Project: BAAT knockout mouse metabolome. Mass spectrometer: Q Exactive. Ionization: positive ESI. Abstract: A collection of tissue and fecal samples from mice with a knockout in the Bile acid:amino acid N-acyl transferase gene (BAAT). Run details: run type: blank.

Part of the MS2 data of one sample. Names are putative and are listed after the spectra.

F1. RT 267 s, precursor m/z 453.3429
strong (>30%): 453.3428 [C24H45N4O4+ (precursor)] 100.1121 [C6H14N+]
medium (5-30%): 210.1481 [C12H20NO2+] 182.1535 [C11H20NO+] 209.1646 [C12H21N2O+] 435.3313 [C24H43N4O3+ (loss of H2O)] 55.0544 [C4H7+] 226.1902 [C12H24N3O+] 83.0852 [C6H11+] 312.8455 100.0756 [C5H10NO+]
weak (<5%): 135.9879 85.0227 54.9391
F2. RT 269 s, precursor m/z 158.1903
strong (>30%): 158.1901 [C10H24N+ (precursor)] 88.1120 [C5H14N+ (loss of C5H10)]
medium (5-30%): 71.0854 [C5H11+ (loss of C5H13N)] 55.9346 112.1122
weak (<5%): 86.0962 [C5H12N+ (loss of C5H12)] 128.9505 59.0492 72.9373 70.0650
F3. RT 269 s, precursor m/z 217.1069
strong (>30%): 155.0701 [C8H11O3+ (loss of C2H6O2)] 217.1068 [C10H17O5+ (precursor)] 173.0806 [C8H13O4+ (loss of C2H4O)] 111.0439 [C6H7O2+] 83.0490 [C5H7O+] 55.0544 [C4H7+]
medium (5-30%): 129.0544 [C6H9O3+ (loss of C4H8O2)] 101.0596 [C5H9O2+] 89.0597 [C4H9O2+] 199.0961 [C10H15O4+ (loss of H2O)] 127.0751 [C7H11O2+ (loss of C3H6O3)] 113.0597 [C6H9O2+] 89.0233 [C3H5O3+]
weak (<5%): 59.0493 [C3H7O+] 87.0439 [C4H7O2+] 85.0646
F4. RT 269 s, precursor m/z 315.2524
strong (>30%): 203.1275 [C10H19O4+] 121.1011 [C9H13+] 139.1116 [C9H15O+] 259.1898 [C14H27O4+ from *OC(=O)CCCCCCCCC(=O)OCCCC] 69.0699 [C5H9+]
medium (5-30%): 81.0699 [C6H9+] 93.0697 [C7H9+] 55.0544 [C4H7+] 97.1010 [C7H13+] 149.0961 [C10H13O+] 79.0541 [C6H7+] 95.0852 [C7H11+] 67.0545 [C5H7+] 97.0647 [C6H9O+] 157.1227 [C9H17O2+ from *CCCCC(=O)OCCCC] 111.1163 [C8H15+] 57.0701 [C4H9+ from *CCCC] 107.0852 [C8H11+]
weak (<5%): 284.7411 185.1170 [C10H17O3+] 274.1681 167.1078 69.0331 [C4H5O+] 51.0538
F5. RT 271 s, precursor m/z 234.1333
strong (>30%): 217.1069 [C10H17O5+ (loss of NH3)] 155.0699 [C8H11O3+ (loss of C2H9NO2)] 173.0807 [C8H13O4+ (loss of C2H7NO)]
medium (5-30%): 111.0439 [C6H7O2+] 83.0489 [C5H7O+] 129.0545 [C6H9O3+] 55.0546 [C4H7+] 89.0598 [C4H9O2+] 101.0602 [C5H9O2+] 195.1919 154.8934 118.9938
weak (<5%): 217.1272
F6. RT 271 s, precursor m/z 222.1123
strong (>30%): 222.1122 [C12H16NO3+ (precursor)] 58.0653 [C3H8N+] 119.0491 [C8H7O+] 135.0438 [C8H7O2+ (loss of C4H9NO)]
medium (5-30%): 178.1224 [C11H16NO+ (loss of CO2)] 163.0387 [C9H7O3+ (loss of C3H9N)] 118.0414 [C8H6O+•] 107.0490 [C7H7O+] 59.0731 59.0493 [C3H7O+] 87.0439 [C4H7O2+] 111.9679
weak (<5%): 157.9738 129.9782 139.9639 134.8629
F7. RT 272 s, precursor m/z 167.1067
strong (>30%): 107.0855 [C8H11+ (loss of C2H4O2)] 84.9595 109.0647 [C7H9O+ (loss of C3H6O)] 149.0957 [C10H13O+ (loss of H2O)] 167.1063 [C10H15O2+ (precursor)]
medium (5-30%): 79.0540 [C6H7+ (loss of C4H8O2)] 121.1010 [C9H13+ (loss of CH2O2)] 93.0697 [C7H9+ (loss of C3H6O2)] 81.0697 [C6H9+ (loss of C4H6O2)] 139.1224 125.1070 131.0853 [C10H11+ (loss of 2 H2O)] 125.0958 [C8H13O+ (loss of C2H2O)] 98.0959 102.9700 105.0700 [C8H9+ (loss of C2H6O2)] 102.9564 91.0636 71.0493 [C4H7O+ (loss of C6H8O)] 95.0488 [C6H7O+ (loss of C4H8O)]
F8. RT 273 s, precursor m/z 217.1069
strong (>30%): 155.0701 [C8H11O3+ (loss of C2H6O2)] 217.1068 [C10H17O5+ (precursor)] 173.0807 [C8H13O4+ (loss of C2H4O)] 111.0440 [C6H7O2+] 83.0490 [C5H7O+] 55.0544 [C4H7+]
medium (5-30%): 101.0596 [C5H9O2+] 129.0544 [C6H9O3+ (loss of C4H8O2)] 89.0596 [C4H9O2+] 199.0963 [C10H15O4+ (loss of H2O)] 127.0751 [C7H11O2+ (loss of C3H6O3)] 113.0596 [C6H9O2+] 87.0438 [C4H7O2+]
weak (<5%): 85.0645 73.0283
F9. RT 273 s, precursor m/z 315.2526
strong (>30%): 203.1276 [C10H19O4+] 139.1117 [C9H15O+] 121.1011 [C9H13+] 259.1896 [C14H27O4+ from *OC(=O)CCCCCCCCC(=O)OCCCC] 69.0698 [C5H9+]
medium (5-30%): 81.0698 [C6H9+] 93.0699 [C7H9+] 97.1010 [C7H13+] 79.0540 [C6H7+] 55.0544 [C4H7+] 67.0544 [C5H7+] 97.0646 [C6H9O+] 95.0853 [C7H11+] 83.0490 [C5H7O+] 131.0851 [C10H11+] 149.0962 [C10H13O+] 111.1168 [C8H15+] 107.0855 [C8H11+] 167.1063 [C10H15O2+]
weak (<5%): 57.0701 [C4H9+ from *CCCC] 55.0177 [C3H3O+] 107.8925
F10. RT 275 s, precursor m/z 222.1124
strong (>30%): 222.1119 [C12H16NO3+ (precursor)] 58.0652 [C3H8N+] 119.0490 [C8H7O+] 135.0437 [C8H7O2+ (loss of C4H9NO)] 178.1223 [C11H16NO+ (loss of CO2)]
medium (5-30%): 163.0383 [C9H7O3+ (loss of C3H9N)] 118.0412 [C8H6O+•] 107.0489 [C7H7O+] 59.0492 [C3H7O+] 87.0439 [C4H7O2+] 59.0731 111.9682 157.9734
weak (<5%): 91.0657 91.0598 129.9786 72.9700 60.0811 [C3H10N+] 63.0521
F11. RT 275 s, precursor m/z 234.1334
strong (>30%): 217.1069 [C10H17O5+ (loss of NH3)] 173.0807 [C8H13O4+ (loss of C2H7NO)]
medium (5-30%): 155.0703 [C8H11O3+ (loss of C2H9NO2)] 111.0438 [C6H7O2+] 83.0490 [C5H7O+] 55.0543 [C4H7+] 101.0601 [C5H9O2+] 157.0386 89.0597 [C4H9O2+] 129.0546 [C6H9O3+] 63.0182 59.0493 [C3H7O+]
F12. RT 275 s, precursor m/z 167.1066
strong (>30%): 107.0855 [C8H11+ (loss of C2H4O2)] 84.9596 109.0645 [C7H9O+ (loss of C3H6O)] 167.1064 [C10H15O2+ (precursor)] 149.0959 [C10H13O+ (loss of H2O)] 93.0698 [C7H9+ (loss of C3H6O2)]
medium (5-30%): 121.1009 [C9H13+ (loss of CH2O2)] 79.0541 [C6H7+ (loss of C4H8O2)] 81.0698 [C6H9+ (loss of C4H6O2)] 125.1068 121.0838 139.1225 131.0848 [C10H11+ (loss of 2 H2O)] 125.9722 126.1278 105.0698 [C8H9+ (loss of C2H6O2)] 54.0428
F13. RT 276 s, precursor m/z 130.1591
strong (>30%): 130.1589 [C8H20N+ (precursor)]
medium (5-30%): 88.1119 [C5H14N+ (loss of C3H6)] 87.0039
weak (<5%): 57.0701 [C4H9+ (loss of C4H11N)] 74.0962 [C4H12N+ (loss of C4H8)] 88.0757 74.0236 84.0807 113.9635 86.0961 [C5H12N+ (loss of C3H8)] 89.0597 102.0919 96.0091 85.0644 106.1376 53.0025
F14. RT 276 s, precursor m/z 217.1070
strong (>30%): 155.0701 [C8H11O3+ (loss of C2H6O2)] 217.1068 [C10H17O5+ (precursor)] 173.0808 [C8H13O4+ (loss of C2H4O)] 111.0439 [C6H7O2+] 83.0490 [C5H7O+] 55.0544 [C4H7+]
medium (5-30%): 101.0596 [C5H9O2+] 129.0544 [C6H9O3+ (loss of C4H8O2)] 89.0596 [C4H9O2+] 199.0956 [C10H15O4+ (loss of H2O)] 127.0753 [C7H11O2+ (loss of C3H6O3)] 87.0438 [C4H7O2+] 113.0594 [C6H9O2+] 59.0493 [C3H7O+]
weak (<5%): 85.0648 [C5H9O+] 99.0442
F15. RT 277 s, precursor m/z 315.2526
strong (>30%): 203.1276 [C10H19O4+] 121.1011 [C9H13+] 139.1115 [C9H15O+] 259.1895 [C14H27O4+ from *OC(=O)CCCCCCCCC(=O)OCCCC] 69.0699 [C5H9+] 81.0698 [C6H9+]
medium (5-30%): 93.0699 [C7H9+] 97.1009 [C7H13+] 55.0544 [C4H7+] 97.0646 [C6H9O+] 95.0851 [C7H11+] 79.0540 [C6H7+] 107.0857 [C8H11+] 57.0702 [C4H9+ from *CCCC] 185.1167 [C10H17O3+] 67.0540 [C5H7+] 157.1225 [C9H17O2+ from *CCCCC(=O)OCCCC] 149.0955 [C10H13O+] 131.0851 [C10H11+] 111.1164 [C8H15+] 215.8084 83.0490 [C5H7O+]
F16. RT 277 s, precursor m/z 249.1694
strong (>30%): 59.0493 [C3H7O+] 115.0753 [C6H11O2+]
medium (5-30%): 75.0439 [C3H7O2+] 57.0336 [C3H5O+] 97.0647 [C6H9O+] 184.8940 99.0437 [C5H7O2+] 86.9458 117.1192 76.9450 55.0543 [C4H7+]
F17. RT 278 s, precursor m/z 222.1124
strong (>30%): 222.1119 [C12H16NO3+ (precursor)] 119.0489 [C8H7O+] 58.0652 [C3H8N+] 135.0439 [C8H7O2+ (loss of C4H9NO)] 178.1224 [C11H16NO+ (loss of CO2)]
medium (5-30%): 163.0389 [C9H7O3+ (loss of C3H9N)] 118.0411 [C8H6O+•] 59.0493 [C3H7O+] 87.0440 [C4H7O2+] 107.0492 [C7H7O+] 91.0649 59.0730
weak (<5%): 73.0646 [C4H9O+] 157.9734 129.9794 139.9640 60.0810 [C3H10N+] 81.9127
F18. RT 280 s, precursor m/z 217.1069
strong (>30%): 111.0438 [C6H7O2+] 155.0701 [C8H11O3+ (loss of C2H6O2)] 217.1067 [C10H17O5+ (precursor)] 173.0806 [C8H13O4+ (loss of C2H4O)] 83.0490 [C5H7O+] 55.0544 [C4H7+]
medium (5-30%): 129.0546 [C6H9O3+ (loss of C4H8O2)] 101.0594 [C5H9O2+] 89.0593 [C4H9O2+] 199.0961 [C10H15O4+ (loss of H2O)] 127.0750 [C7H11O2+ (loss of C3H6O3)] 91.0606 89.0232 [C3H5O3+] 113.0593 [C6H9O2+]
weak (<5%): 73.0283 [C3H5O2+] 85.0644 [C5H9O+] 59.0491 [C3H7O+] 87.0439 [C4H7O2+] 93.8656
F19. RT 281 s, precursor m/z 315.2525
strong (>30%): 203.1273 [C10H19O4+] 121.1010 [C9H13+] 139.1114 [C9H15O+] 259.1896 [C14H27O4+ from *OC(=O)CCCCCCCCC(=O)OCCCC] 69.0698 [C5H9+]
medium (5-30%): 81.0698 [C6H9+] 93.0697 [C7H9+] 97.1010 [C7H13+] 95.0854 [C7H11+] 97.0646 [C6H9O+] 55.0544 [C4H7+] 67.0542 [C5H7+] 111.1169 [C8H15+] 131.0851 [C10H11+] 185.1165 [C10H17O3+] 83.0491 [C5H7O+] 57.0698 [C4H9+ from *CCCC] 79.0541 [C6H7+] 107.0852 [C8H11+] 157.1213 [C9H17O2+ from *CCCCC(=O)OCCCC] 315.2545 [C18H35O4+ (precursor)] 133.0649
weak (<5%): 91.0664 54.9676
F20. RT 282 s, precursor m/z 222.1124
strong (>30%): 222.1120 [C12H16NO3+ (precursor)] 58.0652 [C3H8N+] 119.0490 [C8H7O+] 135.0437 [C8H7O2+ (loss of C4H9NO)] 178.1221 [C11H16NO+ (loss of CO2)]
medium (5-30%): 163.0386 [C9H7O3+ (loss of C3H9N)] 118.0411 [C8H6O+•] 107.0489 [C7H7O+] 91.0644 59.0492 [C3H7O+] 111.9680
weak (<5%): 59.0729 60.0808 [C3H10N+] 87.0437 [C4H7O2+] 73.0649 [C4H9O+] 138.1117 129.9788 175.8730 90.0466
F21. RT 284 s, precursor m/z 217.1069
strong (>30%): 155.0700 [C8H11O3+ (loss of C2H6O2)] 217.1067 [C10H17O5+ (precursor)] 173.0807 [C8H13O4+ (loss of C2H4O)] 111.0440 [C6H7O2+] 83.0489 [C5H7O+] 55.0544 [C4H7+]
medium (5-30%): 129.0545 [C6H9O3+ (loss of C4H8O2)] 101.0595 [C5H9O2+] 89.0595 [C4H9O2+] 199.0955 [C10H15O4+ (loss of H2O)] 113.0595 [C6H9O2+] 73.0279 [C3H5O2+] 85.0646 [C5H9O+] 135.1044
F22. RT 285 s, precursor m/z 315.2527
strong (>30%): 203.1273 [C10H19O4+] 121.1010 [C9H13+] 139.1117 [C9H15O+] 259.1900 [C14H27O4+ from *OC(=O)CCCCCCCCC(=O)OCCCC] 69.0699 [C5H9+] 81.0698 [C6H9+]
medium (5-30%): 93.0698 [C7H9+] 97.1009 [C7H13+] 67.0542 [C5H7+] 97.0646 [C6H9O+] 95.0853 [C7H11+] 55.0545 [C4H7+] 83.0490 [C5H7O+] 131.0853 [C10H11+] 107.0851 [C8H11+] 79.0540 [C6H7+] 57.0700 [C4H9+ from *CCCC] 149.0960 [C10H13O+] 185.1173 [C10H17O3+] 157.1226 [C9H17O2+ from *CCCCC(=O)OCCCC] 255.1211 237.2289
weak (<5%): 141.1405 119.1173 71.0492 119.1528

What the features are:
F1 (453.3429): Composition C24H45N4O4+; not identified further. Likely class: Lactams.
F2 (158.1903): Composition C10H24N+; not identified further. Likely class: Organonitrogen compounds.
F3 (217.1069): Composition C10H17O5+; not identified further.
F4 (315.2524): [M+H]+, C18H34O4, CCCCOC(=O)CCCCCCCCC(=O)OCCCC, Dibutyl sebacate [level 2]
F5 (234.1333): Composition C10H20NO5+; not identified further.
F6 (222.1123): Composition C12H16NO3+; not identified further.
F7 (167.1067): Composition C10H15O2+; not identified further.
F8 (217.1069): Composition C10H17O5+; not identified further.
F9 (315.2526): [M+H]+ of Dibutyl sebacate (C18H34O4); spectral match. CCCCOC(=O)CCCCCCCCC(=O)OCCCC
F10 (222.1124): Composition C12H16NO3+; not identified further.
F11 (234.1334): Composition C10H20NO5+; not identified further.
F12 (167.1066): Composition C10H15O2+; not identified further.
F13 (130.1591): Composition C8H20N+; not identified further. Likely class: Organonitrogen compounds.
F14 (217.1070): Composition C10H17O5+; not identified further.
F15 (315.2526): Dibutyl sebacate, C18H34O4, [M+H]+, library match (level 2). SMILES CCCCOC(=O)CCCCCCCCC(=O)OCCCC
F16 (249.1694): C12H25O5+; most likely C12H24O5 as [M+H]+. No structure assigned.
F17 (222.1124): Composition C12H16NO3+; not identified further.
F18 (217.1069): Composition C10H17O5+; not identified further.
F19 (315.2525): Level 2: Dibutyl sebacate | C18H34O4 | [M+H]+ | CCCCOC(=O)CCCCCCCCC(=O)OCCCC No standard was run, so an isomer is possible.
F20 (222.1124): Composition C12H16NO3+; not identified further.
F21 (217.1069): Composition C10H17O5+; not identified further.
F22 (315.2527): Putatively Dibutyl sebacate (C18H34O4, [M+H]+): CCCCOC(=O)CCCCCCCCC(=O)OCCCC A positional isomer or stereoisomer could give the same spectrum.
